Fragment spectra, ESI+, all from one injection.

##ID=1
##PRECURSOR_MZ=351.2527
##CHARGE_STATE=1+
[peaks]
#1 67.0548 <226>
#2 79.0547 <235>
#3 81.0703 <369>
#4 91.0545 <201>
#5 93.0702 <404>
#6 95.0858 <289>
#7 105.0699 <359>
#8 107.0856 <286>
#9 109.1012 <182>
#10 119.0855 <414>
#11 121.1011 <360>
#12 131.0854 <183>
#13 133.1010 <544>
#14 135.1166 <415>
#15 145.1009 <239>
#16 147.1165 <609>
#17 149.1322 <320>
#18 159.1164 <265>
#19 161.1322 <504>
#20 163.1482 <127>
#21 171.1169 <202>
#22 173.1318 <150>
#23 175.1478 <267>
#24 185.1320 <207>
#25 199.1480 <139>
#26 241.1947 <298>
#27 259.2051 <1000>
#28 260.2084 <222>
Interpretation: The ion is C21H35O4+. RT 40.3 min.
Peaks:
  m/z 67.0548 C5H7+
  m/z 79.0547 C6H7+
  m/z 81.0703 C6H9+
  m/z 91.0545 C7H7+
  m/z 93.0702 C7H9+
  m/z 95.0858 C7H11+
  m/z 105.0699 C8H9+
  m/z 107.0856 C8H11+
  m/z 109.1012 C8H13+
  m/z 119.0855 C9H11+
  m/z 121.1011 C9H13+
  m/z 131.0854 C10H11+
  m/z 133.1010 C10H13+
  m/z 135.1166 C10H15+
  m/z 145.1009 C11H13+
  m/z 147.1165 C11H15+
  m/z 149.1322 C11H17+
  m/z 159.1164 C12H15+ loss of C9H20O4
  m/z 161.1322 C12H17+ loss of C9H18O4
  m/z 163.1482 C12H19+ loss of C9H16O4
  m/z 171.1169 C13H15+ loss of C8H20O4
  m/z 173.1318 C13H17+ loss of C8H18O4
  m/z 175.1478 C13H19+ loss of C8H16O4
  m/z 185.1320 C14H17+ loss of C7H18O4
  m/z 241.1947 C18H25+ loss of C3H10O4
  m/z 259.2051 C18H27O+ loss of C3H8O3

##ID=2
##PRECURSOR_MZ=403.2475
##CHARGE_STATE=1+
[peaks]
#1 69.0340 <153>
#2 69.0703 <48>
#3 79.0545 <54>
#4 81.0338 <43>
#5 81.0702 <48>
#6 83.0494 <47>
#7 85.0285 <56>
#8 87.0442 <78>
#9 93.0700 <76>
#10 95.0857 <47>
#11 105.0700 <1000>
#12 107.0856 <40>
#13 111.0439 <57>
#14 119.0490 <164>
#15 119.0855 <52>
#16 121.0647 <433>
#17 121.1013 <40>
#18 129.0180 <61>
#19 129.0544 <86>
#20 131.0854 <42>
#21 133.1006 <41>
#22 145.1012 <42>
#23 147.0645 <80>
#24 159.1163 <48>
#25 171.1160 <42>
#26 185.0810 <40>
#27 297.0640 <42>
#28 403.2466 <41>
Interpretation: The ion is C24H35O5+. Another ion of the same compound would help confirm this. RT 40.7 min.
Peaks:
  m/z 69.0340 C4H5O+
  m/z 69.0703 C5H9+
  m/z 79.0545 C6H7+
  m/z 81.0338 C5H5O+
  m/z 81.0702 C6H9+
  m/z 83.0494 C5H7O+
  m/z 85.0285 C4H5O2+
  m/z 87.0442 C4H7O2+
  m/z 93.0700 C7H9+
  m/z 95.0857 C7H11+
  m/z 105.0700 C8H9+
  m/z 107.0856 C8H11+
  m/z 111.0439 C6H7O2+
  m/z 119.0490 C8H7O+
  m/z 119.0855 C9H11+
  m/z 121.0647 C8H9O+
  m/z 121.1013 C9H13+
  m/z 129.0180 C5H5O4+
  m/z 129.0544 C6H9O3+
  m/z 131.0854 C10H11+
  m/z 133.1006 C10H13+
  m/z 145.1012 C11H13+
  m/z 147.0645 C6H11O4+
  m/z 159.1163 C12H15+
  m/z 185.0810 C9H13O4+
  m/z 403.2466 precursor

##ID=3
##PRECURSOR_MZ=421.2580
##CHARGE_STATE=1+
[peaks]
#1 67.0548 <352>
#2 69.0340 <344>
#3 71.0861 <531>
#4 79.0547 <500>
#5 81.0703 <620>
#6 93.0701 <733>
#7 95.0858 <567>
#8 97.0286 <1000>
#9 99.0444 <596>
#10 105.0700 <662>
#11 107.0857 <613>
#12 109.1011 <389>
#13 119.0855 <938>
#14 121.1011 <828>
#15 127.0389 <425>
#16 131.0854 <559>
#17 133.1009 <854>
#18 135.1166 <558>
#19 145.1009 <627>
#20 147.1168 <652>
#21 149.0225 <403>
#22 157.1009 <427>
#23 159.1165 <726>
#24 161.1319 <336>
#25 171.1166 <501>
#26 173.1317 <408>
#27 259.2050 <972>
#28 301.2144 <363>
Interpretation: The ion is C24H37O6+. RT 40.7 min.
Peaks:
  m/z 67.0548 C5H7+
  m/z 69.0340 C4H5O+
  m/z 71.0861 C5H11+
  m/z 79.0547 C6H7+
  m/z 81.0703 C6H9+
  m/z 93.0701 C7H9+
  m/z 95.0858 C7H11+
  m/z 97.0286 C5H5O2+
  m/z 99.0444 C5H7O2+
  m/z 105.0700 C8H9+
  m/z 107.0857 C8H11+
  m/z 109.1011 C8H13+
  m/z 119.0855 C9H11+
  m/z 121.1011 C9H13+
  m/z 127.0389 C6H7O3+
  m/z 131.0854 C10H11+
  m/z 133.1009 C10H13+
  m/z 135.1166 C10H15+
  m/z 145.1009 C11H13+
  m/z 147.1168 C11H15+
  m/z 149.0225 C8H5O3+
  m/z 157.1009 C12H13+
  m/z 159.1165 C12H15+
  m/z 161.1319 C12H17+
  m/z 171.1166 C13H15+
  m/z 173.1317 C13H17+
  m/z 259.2050 C18H27O+ loss of C6H10O5

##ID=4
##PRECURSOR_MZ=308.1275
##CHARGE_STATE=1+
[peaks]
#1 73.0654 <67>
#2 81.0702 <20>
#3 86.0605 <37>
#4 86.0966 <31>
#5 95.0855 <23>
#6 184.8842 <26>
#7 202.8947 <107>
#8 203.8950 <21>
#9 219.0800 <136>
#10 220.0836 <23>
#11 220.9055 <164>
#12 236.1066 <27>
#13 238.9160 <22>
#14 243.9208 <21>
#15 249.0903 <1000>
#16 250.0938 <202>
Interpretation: The ion is C19H18NO3+. RT 40.6 min.
Peaks:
  m/z 73.0654 C4H9O+
  m/z 219.0800 C16H11O+ loss of C3H7NO2
  m/z 249.0903 C17H13O2+ loss of C2H5NO

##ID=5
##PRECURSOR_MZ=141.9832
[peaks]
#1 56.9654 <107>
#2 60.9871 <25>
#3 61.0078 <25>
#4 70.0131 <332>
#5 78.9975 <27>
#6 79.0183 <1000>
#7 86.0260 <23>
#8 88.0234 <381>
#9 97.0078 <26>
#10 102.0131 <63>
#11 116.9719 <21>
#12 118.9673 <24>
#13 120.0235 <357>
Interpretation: No confident match or formula. RT 40.4 min.

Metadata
Species: Nelumbo nucifera
Acquired on: Q Exactive
Study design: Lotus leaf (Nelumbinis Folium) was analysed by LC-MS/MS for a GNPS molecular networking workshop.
Run details: method: Q Exactive; material: leaf
Dataset: Workshop molecular network
